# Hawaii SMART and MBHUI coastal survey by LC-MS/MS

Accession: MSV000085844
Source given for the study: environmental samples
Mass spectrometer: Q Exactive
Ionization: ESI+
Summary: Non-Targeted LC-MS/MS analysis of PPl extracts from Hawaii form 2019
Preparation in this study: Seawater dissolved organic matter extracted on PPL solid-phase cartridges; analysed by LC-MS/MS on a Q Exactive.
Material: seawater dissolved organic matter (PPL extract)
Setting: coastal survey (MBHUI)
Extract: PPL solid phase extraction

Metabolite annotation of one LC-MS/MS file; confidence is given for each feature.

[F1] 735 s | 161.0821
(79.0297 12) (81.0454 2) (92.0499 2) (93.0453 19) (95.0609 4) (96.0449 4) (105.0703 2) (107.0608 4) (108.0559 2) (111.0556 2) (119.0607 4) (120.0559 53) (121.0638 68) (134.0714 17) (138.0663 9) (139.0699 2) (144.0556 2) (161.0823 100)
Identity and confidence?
The ion is C8H9N4+.
Peaks: 161.0823 precursor; 134.0714 C7H8N3+; 121.0638 C6H7N3+•; 120.0559 C6H6N3+; 119.0607 C7H7N2+; 107.0608 C6H7N2+; 95.0609 C5H7N2+; 93.0453 C5H5N2+; 79.0297 C4H3N2+

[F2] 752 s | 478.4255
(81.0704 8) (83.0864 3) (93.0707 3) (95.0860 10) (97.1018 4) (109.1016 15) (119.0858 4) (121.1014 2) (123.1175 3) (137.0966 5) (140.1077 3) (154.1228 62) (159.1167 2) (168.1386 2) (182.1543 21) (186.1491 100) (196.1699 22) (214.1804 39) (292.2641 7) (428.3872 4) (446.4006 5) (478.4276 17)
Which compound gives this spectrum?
C30H56NO3+; most likely C30H55NO3 as [M+H]+. No structure assigned.
Peaks: 478.4276 precursor; 446.4006 C29H52NO2+; 292.2641 C19H34NO+; 214.1804 C12H24NO2+; 196.1699 C12H22NO+; 186.1491 C10H20NO2+; 182.1543 C11H20NO+; 154.1228 C9H16NO+; 137.0966 C9H13O+; 109.1016 C8H13+; 95.0860 C7H11+; 81.0704 C6H9+

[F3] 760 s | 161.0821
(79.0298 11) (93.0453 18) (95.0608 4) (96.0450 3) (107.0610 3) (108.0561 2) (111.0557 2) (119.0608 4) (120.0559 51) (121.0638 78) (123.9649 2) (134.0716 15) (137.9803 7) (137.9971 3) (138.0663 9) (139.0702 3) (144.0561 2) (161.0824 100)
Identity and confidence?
The ion is C8H9N4+.
Peaks: 161.0824 precursor; 134.0716 C7H8N3+; 121.0638 C6H7N3+•; 120.0559 C6H6N3+; 119.0608 C7H7N2+; 107.0610 C6H7N2+; 95.0608 C5H7N2+; 93.0453 C5H5N2+; 79.0298 C4H3N2+

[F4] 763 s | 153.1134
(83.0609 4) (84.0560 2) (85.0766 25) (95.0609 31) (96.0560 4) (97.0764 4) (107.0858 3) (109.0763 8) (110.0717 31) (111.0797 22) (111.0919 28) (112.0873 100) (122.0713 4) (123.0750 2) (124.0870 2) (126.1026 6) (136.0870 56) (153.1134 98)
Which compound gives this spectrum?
The ion is C7H13N4+.
Peaks: 153.1134 precursor; 136.0870 C7H10N3+; 126.1026 C6H12N3+; 112.0873 C5H10N3+; 111.0919 C6H11N2+; 110.0717 C5H8N3+; 109.0763 C6H9N2+; 95.0609 C5H7N2+; 85.0766 C4H9N2+

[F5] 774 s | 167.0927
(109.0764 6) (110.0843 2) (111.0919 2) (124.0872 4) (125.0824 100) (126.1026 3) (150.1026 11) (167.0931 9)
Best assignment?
C7H11N4O+; most likely C7H10N4O as [M+H]+. No structure assigned.
Peaks: 167.0931 precursor; 125.0824 C5H9N4+; 109.0764 C6H9N2+
Chance of each structure for C7H10N4O [M+H]+: CC(=O)Nc1nc(C)nc(C)n1 (in silico) (0.06); CC(=O)Nc1nnc(C)c(C)n1 (in silico) (0.05); N-[6-(methylamino)pyrimidin-4-yl]acetamide, CNc1cc(NC(C)=O)ncn1 (0.04); something else (0.85)

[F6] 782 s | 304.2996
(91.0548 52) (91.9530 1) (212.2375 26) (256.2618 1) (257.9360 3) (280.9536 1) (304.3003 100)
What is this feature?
The ion is C21H38N+. Class: Benzene and substituted derivatives.
Peaks: 304.3003 precursor; 212.2375 C14H30N+; 91.0548 C7H7+
